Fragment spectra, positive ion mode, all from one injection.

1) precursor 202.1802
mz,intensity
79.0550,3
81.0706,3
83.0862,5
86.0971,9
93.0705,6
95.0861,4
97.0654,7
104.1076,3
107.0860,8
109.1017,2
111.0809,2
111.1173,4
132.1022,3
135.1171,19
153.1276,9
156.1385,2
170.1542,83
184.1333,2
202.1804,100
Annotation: C11H24NO2+; most likely C11H23NO2 as [M+H]+. No structure assigned. Confidence 0.98. Retention time: 4.6 min.
Peak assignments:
83.0862 C6H11+
86.0971 C5H12N+
93.0705 C7H9+
95.0861 C7H11+
97.0654 C6H9O+
104.1076 C5H14NO+
107.0860 C8H11+
111.1173 C8H15+
135.1171 C10H15+
153.1276 C10H17O+
170.1542 C10H20NO+
202.1804 C11H24NO2+ (precursor)

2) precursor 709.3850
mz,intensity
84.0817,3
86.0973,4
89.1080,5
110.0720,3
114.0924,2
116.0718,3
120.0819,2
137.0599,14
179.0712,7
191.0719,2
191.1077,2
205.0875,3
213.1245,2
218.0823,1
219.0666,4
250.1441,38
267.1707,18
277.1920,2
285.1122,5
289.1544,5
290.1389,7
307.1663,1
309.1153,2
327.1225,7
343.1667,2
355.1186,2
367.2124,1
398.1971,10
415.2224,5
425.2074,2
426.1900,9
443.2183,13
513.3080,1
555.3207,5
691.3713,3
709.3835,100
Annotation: Level 4: C36H49FN8O6 | [M+H]+. Retention time: 4.7 min.
Peak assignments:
84.0817 C5H10N+
86.0973 C5H12N+
89.1080 C4H13N2+
114.0924 C6H12NO+
116.0718 C5H10NO2+
137.0599 C8H9O2+
191.0719 C8H12FO4+
205.0875 C9H14FO4+
250.1441 C14H20NO3+
267.1707 C14H23N2O3+
691.3713 C36H48FN8O5+
709.3835 C36H50FN8O6+ (precursor)

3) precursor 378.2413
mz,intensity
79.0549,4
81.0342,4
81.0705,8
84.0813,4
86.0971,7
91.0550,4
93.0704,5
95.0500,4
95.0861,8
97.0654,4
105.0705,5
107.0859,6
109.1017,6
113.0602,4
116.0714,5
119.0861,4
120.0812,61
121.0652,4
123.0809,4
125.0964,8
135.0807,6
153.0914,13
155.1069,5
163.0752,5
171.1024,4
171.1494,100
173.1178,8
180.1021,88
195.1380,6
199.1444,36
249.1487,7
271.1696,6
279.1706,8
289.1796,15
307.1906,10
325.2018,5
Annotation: C20H32N3O4+; most likely C20H31N3O4 as [M+H]+. No structure assigned. Likely class: Polypeptides. Confidence 0.94. Retention time: 4.7 min.
Possible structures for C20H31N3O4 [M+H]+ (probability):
0.21 COC(=O)C(Cc1ccccc1)NC(=O)C(NC(=O)C(N)C(C)C)C(C)C (in silico)
0.79 something else
Peak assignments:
79.0549 C6H7+
81.0342 C5H5O+
81.0705 C6H9+
84.0813 C5H10N+
86.0971 C5H12N+
93.0704 C7H9+
95.0861 C7H11+
97.0654 C6H9O+
105.0705 C8H9+
107.0859 C8H11+
109.1017 C8H13+
116.0714 C5H10NO2+
120.0812 C8H10N+
121.0652 C8H9O+
123.0809 C8H11O+
125.0964 C8H13O+
135.0807 C9H11O+
153.0914 C9H13O2+
155.1069 C9H15O2+
163.0752 C10H11O2+
171.1024 C9H15O3+
171.1494 C9H19N2O+
173.1178 C9H17O3+
180.1021 C10H14NO2+
195.1380 C12H19O2+
199.1444 C10H19N2O2+
249.1487 C15H21O3+
271.1696 C18H23O2+
279.1706 C15H23N2O3+
289.1796 C18H25O3+
307.1906 C18H27O4+

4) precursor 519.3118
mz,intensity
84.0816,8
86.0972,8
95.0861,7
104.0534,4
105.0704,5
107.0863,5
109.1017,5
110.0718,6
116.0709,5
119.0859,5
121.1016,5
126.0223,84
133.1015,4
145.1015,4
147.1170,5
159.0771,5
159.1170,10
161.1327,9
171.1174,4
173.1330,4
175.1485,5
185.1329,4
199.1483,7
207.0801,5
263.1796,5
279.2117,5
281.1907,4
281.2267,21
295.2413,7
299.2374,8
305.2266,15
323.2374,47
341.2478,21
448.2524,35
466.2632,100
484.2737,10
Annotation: C25H47N2O7S+; most likely C25H43NO7S as [M+NH4]+. No structure assigned. Likely class: Steroids and steroid derivatives. Confidence 0.95. Retention time: 4.8 min.
Possible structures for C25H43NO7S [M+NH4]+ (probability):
0.16 CC(CC(=O)NCCS(=O)(=O)O)C1CCC2C3C(O)CC4CC(O)CCC4(C)C3CC(O)C12C
0.12 CC(CC(=O)NCCS(=O)(=O)O)C1CCC2C3C(O)C(O)C4CC(O)CCC4(C)C3CCC12C (in silico)
0.04 CC12CCC(O)CC1CC(O)C1C2CC(O)C2(C)C(CCCC(=O)NCCS(=O)(=O)O)CCC12
0.68 something else
Peak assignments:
84.0816 C5H10N+
86.0972 C5H12N+
95.0861 C7H11+
104.0534 C4H10NS+
105.0704 C8H9+
107.0863 C8H11+
109.1017 C8H13+
116.0709 C5H10NO2+
119.0859 C9H11+
121.1016 C9H13+
126.0223 C2H8NO3S+
133.1015 C10H13+
145.1015 C11H13+
147.1170 C11H15+
159.0771 C6H11N2O3+
159.1170 C12H15+
161.1327 C12H17+
173.1330 C13H17+
175.1485 C13H19+
185.1329 C14H17+
199.1483 C15H19+
281.2267 C21H29+
341.2478 C23H33O2+
448.2524 C25H38NO4S+
466.2632 C25H40NO5S+
484.2737 C25H42NO6S+

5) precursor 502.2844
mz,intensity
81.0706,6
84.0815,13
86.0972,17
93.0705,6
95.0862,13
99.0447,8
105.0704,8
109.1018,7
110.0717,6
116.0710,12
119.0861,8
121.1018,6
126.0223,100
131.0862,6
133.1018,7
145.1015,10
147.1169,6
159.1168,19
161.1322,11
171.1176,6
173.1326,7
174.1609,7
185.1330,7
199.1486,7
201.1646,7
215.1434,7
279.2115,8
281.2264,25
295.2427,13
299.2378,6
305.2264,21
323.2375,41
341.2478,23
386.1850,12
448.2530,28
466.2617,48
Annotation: C25H44NO7S+; most likely C25H43NO7S as [M+H]+. No structure assigned. Likely class: Steroids and steroid derivatives. Confidence 0.94. Retention time: 4.8 min.
Possible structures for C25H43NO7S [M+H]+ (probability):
0.13 CC(CC(=O)NCCS(=O)(=O)O)C1CCC2C3C(O)C(O)C4CC(O)CCC4(C)C3CCC12C (in silico)
0.06 CC(CC(=O)NCCS(=O)(=O)O)C1CCC2C3C(O)CC4CC(O)CCC4(C)C3CC(O)C12C
0.03 CC12CCC(O)CC1CC(O)C1C2CCC2(C)C(C(CO)CC(=O)NCCS(=O)(=O)O)CCC12 (in silico)
0.78 something else
Peak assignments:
81.0706 C6H9+
84.0815 C5H10N+
86.0972 C5H12N+
93.0705 C7H9+
95.0862 C7H11+
99.0447 C5H7O2+
105.0704 C8H9+
109.1018 C8H13+
116.0710 C5H10NO2+
119.0861 C9H11+
121.1018 C9H13+
126.0223 C2H8NO3S+
131.0862 C10H11+
133.1018 C10H13+
145.1015 C11H13+
147.1169 C11H15+
159.1168 C12H15+
161.1322 C12H17+
171.1176 C13H15+
173.1326 C13H17+
185.1330 C14H17+
199.1486 C15H19+
201.1646 C15H21+
215.1434 C15H19O+
295.2427 C22H31+
299.2378 C21H31O+
305.2264 C23H29+
323.2375 C23H31O+
341.2478 C23H33O2+
448.2530 C25H38NO4S+
466.2617 C25H40NO5S+

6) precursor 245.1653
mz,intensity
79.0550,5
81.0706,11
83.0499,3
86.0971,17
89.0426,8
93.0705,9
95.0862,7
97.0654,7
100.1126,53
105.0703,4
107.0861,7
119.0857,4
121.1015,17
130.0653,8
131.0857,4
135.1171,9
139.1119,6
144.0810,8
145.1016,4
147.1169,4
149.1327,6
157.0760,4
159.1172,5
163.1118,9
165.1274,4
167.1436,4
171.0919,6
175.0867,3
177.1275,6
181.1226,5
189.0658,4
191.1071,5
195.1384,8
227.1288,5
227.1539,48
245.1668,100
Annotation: Composition C15H21N2O+; not identified further. Confidence 0.92. Retention time: 4.8 min.
Peak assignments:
79.0550 C6H7+
81.0706 C6H9+
83.0499 C5H7O+
86.0971 C5H12N+
93.0705 C7H9+
95.0862 C7H11+
97.0654 C6H9O+
100.1126 C6H14N+
105.0703 C8H9+
107.0861 C8H11+
119.0857 C9H11+
121.1015 C9H13+
130.0653 C9H8N+
131.0857 C10H11+
135.1171 C10H15+
139.1119 C9H15O+
144.0810 C10H10N+
145.1016 C11H13+
147.1169 C11H15+
149.1327 C11H17+
157.0760 C10H9N2+
159.1172 C12H15+
163.1118 C11H15O+
165.1274 C11H17O+
167.1436 C11H19O+
171.0919 C11H11N2+
175.0867 C10H11N2O+
177.1275 C12H17O+
227.1539 C15H19N2+
245.1668 C15H21N2O+ (precursor)

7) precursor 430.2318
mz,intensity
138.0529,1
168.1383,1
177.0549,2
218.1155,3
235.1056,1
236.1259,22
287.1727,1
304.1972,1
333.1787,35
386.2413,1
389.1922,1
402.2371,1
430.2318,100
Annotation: C21H33N3NaO5+; most likely C21H33N3O5 as [M+Na]+. No structure assigned. Confidence 0.95. Retention time: 4.9 min.
Peak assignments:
138.0529 C5H9NNaO2+
177.0549 C10H9O3+
218.1155 C11H17NNaO2+
236.1259 C11H19NNaO3+
333.1787 C16H26N2NaO4+
402.2371 C20H33N3NaO4+
430.2318 C21H33N3NaO5+ (precursor)

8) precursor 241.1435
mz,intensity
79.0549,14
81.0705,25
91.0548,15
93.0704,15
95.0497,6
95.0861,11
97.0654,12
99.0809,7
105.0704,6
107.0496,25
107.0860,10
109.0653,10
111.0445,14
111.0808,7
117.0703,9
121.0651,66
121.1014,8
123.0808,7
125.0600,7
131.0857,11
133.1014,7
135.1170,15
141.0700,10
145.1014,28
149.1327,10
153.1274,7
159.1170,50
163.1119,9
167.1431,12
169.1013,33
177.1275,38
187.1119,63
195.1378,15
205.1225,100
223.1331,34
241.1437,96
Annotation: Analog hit: Isolactarorufin | CC1(C)CC2C(C1)C(C)(O)C13CC1(COC3=O)C2O | [M+H]+ | delta -26.0157 | -C2H2. Formula C13H20O4, [M+H]+. The link is tentative. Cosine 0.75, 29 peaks. Retention time: 4.9 min.
Peak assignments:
79.0549 C6H7+
81.0705 C6H9+
91.0548 C7H7+
93.0704 C7H9+
95.0497 C6H7O+
95.0861 C7H11+
105.0704 C8H9+
107.0496 C7H7O+
107.0860 C8H11+
109.0653 C7H9O+
117.0703 C9H9+
121.0651 C8H9O+
121.1014 C9H13+
131.0857 C10H11+
133.1014 C10H13+
135.1170 C10H15+
141.0700 C11H9+
145.1014 C11H13+
149.1327 C11H17+
159.1170 C12H15+
163.1119 C11H15O+
169.1013 C13H13+
177.1275 C12H17O+
187.1119 C13H15O+
195.1378 C12H19O2+
205.1225 C13H17O2+
223.1331 C13H19O3+
241.1437 C13H21O4+ (precursor)

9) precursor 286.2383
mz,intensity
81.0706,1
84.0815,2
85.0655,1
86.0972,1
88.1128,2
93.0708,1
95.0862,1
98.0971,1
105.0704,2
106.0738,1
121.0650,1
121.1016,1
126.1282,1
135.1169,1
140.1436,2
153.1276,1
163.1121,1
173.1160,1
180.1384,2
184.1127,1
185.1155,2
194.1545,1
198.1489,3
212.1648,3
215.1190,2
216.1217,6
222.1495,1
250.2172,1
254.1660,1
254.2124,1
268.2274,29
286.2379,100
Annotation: C16H32NO3+; most likely C16H31NO3 as [M+H]+. No structure assigned. Confidence 0.93. Retention time: 5.0 min.
Peak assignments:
84.0815 C5H10N+
86.0972 C5H12N+
88.1128 C5H14N+
105.0704 C8H9+
140.1436 C9H18N+
198.1489 C11H20NO2+
212.1648 C12H22NO2+
268.2274 C16H30NO2+
286.2379 C16H32NO3+ (precursor)

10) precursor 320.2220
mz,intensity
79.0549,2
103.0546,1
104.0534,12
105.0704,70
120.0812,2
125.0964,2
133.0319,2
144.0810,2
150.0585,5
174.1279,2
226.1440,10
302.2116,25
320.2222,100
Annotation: C19H30NO3+; most likely C19H29NO3 as [M+H]+. No structure assigned. Confidence 0.88. Retention time: 5.1 min.
Possible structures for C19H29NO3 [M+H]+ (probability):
0.18 O=C(O)CCCCCCCCCC(=O)NCCc1ccccc1 (in silico)
0.82 something else
Peak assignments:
105.0704 C8H9+
226.1440 C12H20NO3+
302.2116 C19H28NO2+
320.2222 C19H30NO3+ (precursor)

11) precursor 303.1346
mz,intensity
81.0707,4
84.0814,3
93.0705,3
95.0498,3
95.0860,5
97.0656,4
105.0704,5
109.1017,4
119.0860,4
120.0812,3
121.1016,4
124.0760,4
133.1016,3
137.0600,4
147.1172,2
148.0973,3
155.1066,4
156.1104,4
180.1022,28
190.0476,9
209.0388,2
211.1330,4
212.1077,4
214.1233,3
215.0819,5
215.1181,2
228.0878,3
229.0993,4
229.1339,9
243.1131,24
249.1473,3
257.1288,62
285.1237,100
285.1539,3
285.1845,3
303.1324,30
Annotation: C16H19N2O4+; most likely C16H18N2O4 as [M+H]+. No structure assigned. Confidence 0.85. Retention time: 5.1 min.
Peak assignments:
95.0860 C7H11+
105.0704 C8H9+
109.1017 C8H13+
119.0860 C9H11+
121.1016 C9H13+
155.1066 C9H15O2+
180.1022 C10H14NO2+
215.0819 C12H11N2O2+
229.1339 C14H17N2O+
243.1131 C14H15N2O2+
257.1288 C15H17N2O2+
285.1237 C16H17N2O3+
303.1324 C16H19N2O4+ (precursor)

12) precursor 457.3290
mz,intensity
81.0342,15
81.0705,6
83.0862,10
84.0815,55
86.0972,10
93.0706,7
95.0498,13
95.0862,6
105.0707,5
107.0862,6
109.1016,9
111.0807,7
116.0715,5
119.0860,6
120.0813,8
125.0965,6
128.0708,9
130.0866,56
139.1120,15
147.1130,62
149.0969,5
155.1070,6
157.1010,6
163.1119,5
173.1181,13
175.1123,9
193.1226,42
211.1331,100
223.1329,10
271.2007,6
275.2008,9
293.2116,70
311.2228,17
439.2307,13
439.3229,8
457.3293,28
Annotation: Composition C24H45N2O6+; not identified further. Confidence 0.95. Retention time: 5.1 min.
Peak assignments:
81.0342 C5H5O+
81.0705 C6H9+
83.0862 C6H11+
84.0815 C5H10N+
86.0972 C5H12N+
93.0706 C7H9+
95.0498 C6H7O+
95.0862 C7H11+
105.0707 C8H9+
107.0862 C8H11+
109.1016 C8H13+
111.0807 C7H11O+
116.0715 C5H10NO2+
119.0860 C9H11+
120.0813 C8H10N+
125.0965 C8H13O+
128.0708 C6H10NO2+
130.0866 C6H12NO2+
139.1120 C9H15O+
147.1130 C6H15N2O2+
149.0969 C10H13O+
155.1070 C9H15O2+
157.1010 C12H13+
163.1119 C11H15O+
173.1181 C9H17O3+
175.1123 C12H15O+
193.1226 C12H17O2+
211.1331 C12H19O3+
223.1329 C13H19O3+
293.2116 C18H29O3+
311.2228 C18H31O4+
457.3293 C24H45N2O6+ (precursor)

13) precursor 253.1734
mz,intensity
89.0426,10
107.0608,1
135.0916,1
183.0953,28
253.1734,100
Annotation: Composition C14H25N2S+; not identified further. Confidence 0.99. Retention time: 5.2 min.
Possible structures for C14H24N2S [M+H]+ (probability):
0.13 CCC(CC)N(CCCSC)c1ccccn1 (in silico)
0.87 something else
Peak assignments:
89.0426 C4H9S+
183.0953 C9H15N2S+
253.1734 C14H25N2S+ (precursor)

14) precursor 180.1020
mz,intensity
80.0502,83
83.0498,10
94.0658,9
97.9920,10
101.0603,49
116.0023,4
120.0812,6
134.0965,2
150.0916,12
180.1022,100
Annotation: Composition C10H14NO2+; not identified further. Confidence 1.00. Retention time: 5.2 min.
Possible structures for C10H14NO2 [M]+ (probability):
0.29 carboxybutylpyridinium, O=C(O)CCCC[n+]1ccccc1
0.71 something else
Peak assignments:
80.0502 C5H6N+
83.0498 C5H7O+
94.0658 C6H8N+
101.0603 C5H9O2+
120.0812 C8H10N+
150.0916 C9H12NO+
180.1022 C10H14NO2+ (precursor)

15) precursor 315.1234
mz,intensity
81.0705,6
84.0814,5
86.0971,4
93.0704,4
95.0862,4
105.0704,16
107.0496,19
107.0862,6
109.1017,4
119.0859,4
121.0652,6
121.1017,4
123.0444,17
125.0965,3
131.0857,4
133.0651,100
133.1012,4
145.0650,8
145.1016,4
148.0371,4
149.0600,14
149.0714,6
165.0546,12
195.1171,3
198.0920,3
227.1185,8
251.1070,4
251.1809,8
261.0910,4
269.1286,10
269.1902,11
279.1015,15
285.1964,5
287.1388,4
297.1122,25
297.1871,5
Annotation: C18H19O5+; most likely C18H18O5 as [M+H]+. No structure assigned. Confidence 0.84. Retention time: 5.2 min.
Possible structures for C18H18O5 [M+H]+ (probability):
0.18 5-Hydroxyenterolactone, O=C1OCC(Cc2cccc(O)c2)C1Cc1cc(O)cc(O)c1
0.06 6-Hydroxyenterolactone, O=C1OCC(Cc2cccc(O)c2)C1Cc1cc(O)ccc1O
0.06 4'-Hydroxyenterolactone, O=C1OCC(Cc2ccc(O)c(O)c2)C1Cc1cccc(O)c1
0.04 2-Hydroxyenterolactone, O=C1OCC(Cc2cccc(O)c2)C1Cc1cccc(O)c1O
0.03 4-Hydroxyenterolactone, O=C1OCC(Cc2cccc(O)c2)C1Cc1ccc(O)c(O)c1
0.63 something else
Peak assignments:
81.0705 C6H9+
93.0704 C7H9+
105.0704 C8H9+
107.0496 C7H7O+
107.0862 C8H11+
119.0859 C9H11+
121.0652 C8H9O+
123.0444 C7H7O2+
131.0857 C10H11+
133.0651 C9H9O+
145.0650 C10H9O+
145.1016 C11H13+
149.0600 C9H9O2+
165.0546 C9H9O3+
279.1015 C18H15O3+
297.1122 C18H17O4+

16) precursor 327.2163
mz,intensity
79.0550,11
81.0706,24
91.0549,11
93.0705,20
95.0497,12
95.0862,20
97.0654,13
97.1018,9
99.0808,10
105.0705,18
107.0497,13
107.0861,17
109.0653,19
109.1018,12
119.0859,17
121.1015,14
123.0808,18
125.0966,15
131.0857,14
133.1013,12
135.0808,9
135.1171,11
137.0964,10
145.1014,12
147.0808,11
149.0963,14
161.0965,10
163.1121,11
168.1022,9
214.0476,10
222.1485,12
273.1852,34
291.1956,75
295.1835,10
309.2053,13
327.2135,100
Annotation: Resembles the [M+H-2H2O]+ spectrum of FA 18:2;O3 (m/z 293.2111); the precursor differs by +H2O2. That gives C18H31O5+. The scaffold is a hypothesis. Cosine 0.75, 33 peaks. Retention time: 5.3 min.
Peak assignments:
79.0550 C6H7+
81.0706 C6H9+
91.0549 C7H7+
93.0705 C7H9+
95.0497 C6H7O+
95.0862 C7H11+
97.0654 C6H9O+
97.1018 C7H13+
105.0705 C8H9+
107.0497 C7H7O+
107.0861 C8H11+
109.0653 C7H9O+
109.1018 C8H13+
119.0859 C9H11+
121.1015 C9H13+
123.0808 C8H11O+
125.0966 C8H13O+
131.0857 C10H11+
133.1013 C10H13+
135.0808 C9H11O+
135.1171 C10H15+
137.0964 C9H13O+
145.1014 C11H13+
149.0963 C10H13O+
163.1121 C11H15O+
273.1852 C18H25O2+
291.1956 C18H27O3+

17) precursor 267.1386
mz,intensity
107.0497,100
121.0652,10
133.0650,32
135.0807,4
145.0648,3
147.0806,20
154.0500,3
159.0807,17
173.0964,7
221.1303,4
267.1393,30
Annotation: Composition C18H19O2+; not identified further. Confidence 1.00. Retention time: 5.3 min.
Peak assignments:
107.0497 C7H7O+
121.0652 C8H9O+
133.0650 C9H9O+
135.0807 C9H11O+
147.0806 C10H11O+
159.0807 C11H11O+
173.0964 C12H13O+
267.1393 C18H19O2+ (precursor)

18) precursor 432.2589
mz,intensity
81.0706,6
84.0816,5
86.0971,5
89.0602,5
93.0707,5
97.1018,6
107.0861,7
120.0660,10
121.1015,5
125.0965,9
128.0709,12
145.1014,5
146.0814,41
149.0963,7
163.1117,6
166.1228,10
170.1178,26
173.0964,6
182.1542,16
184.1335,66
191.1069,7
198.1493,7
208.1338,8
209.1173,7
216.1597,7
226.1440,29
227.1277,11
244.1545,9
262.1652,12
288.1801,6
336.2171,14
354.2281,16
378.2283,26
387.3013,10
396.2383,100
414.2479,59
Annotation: Formula only (level 4): C21H37NO8, [M+H]+. Retention time: 5.4 min.
Peak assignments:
81.0706 C6H9+
84.0816 C5H10N+
86.0971 C5H12N+
89.0602 C4H9O2+
93.0707 C7H9+
97.1018 C7H13+
107.0861 C8H11+
120.0660 C4H10NO3+
121.1015 C9H13+
125.0965 C8H13O+
128.0709 C6H10NO2+
145.1014 C11H13+
146.0814 C6H12NO3+
149.0963 C10H13O+
163.1117 C11H15O+
166.1228 C10H16NO+
170.1178 C9H16NO2+
173.0964 C12H13O+
182.1542 C11H20NO+
184.1335 C10H18NO2+
191.1069 C12H15O2+
198.1493 C11H20NO2+
208.1338 C12H18NO2+
209.1173 C12H17O3+
216.1597 C11H22NO3+
226.1440 C12H20NO3+
227.1277 C12H19O4+
244.1545 C12H22NO4+
262.1652 C12H24NO5+
288.1801 C14H26NO5+
336.2171 C19H30NO4+
354.2281 C19H32NO5+
378.2283 C21H32NO5+
396.2383 C21H34NO6+
414.2479 C21H36NO7+

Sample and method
Organism or sample type: Mus musculus
Mass spectrometer: Q Exactive
Study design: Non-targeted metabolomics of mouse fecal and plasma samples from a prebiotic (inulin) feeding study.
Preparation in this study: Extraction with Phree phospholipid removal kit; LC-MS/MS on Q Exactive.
Treatment: inulin prebiotic
Material: feces
Extract: Phree phospholipid removal kit
Title: Plasma and Fecal Samples
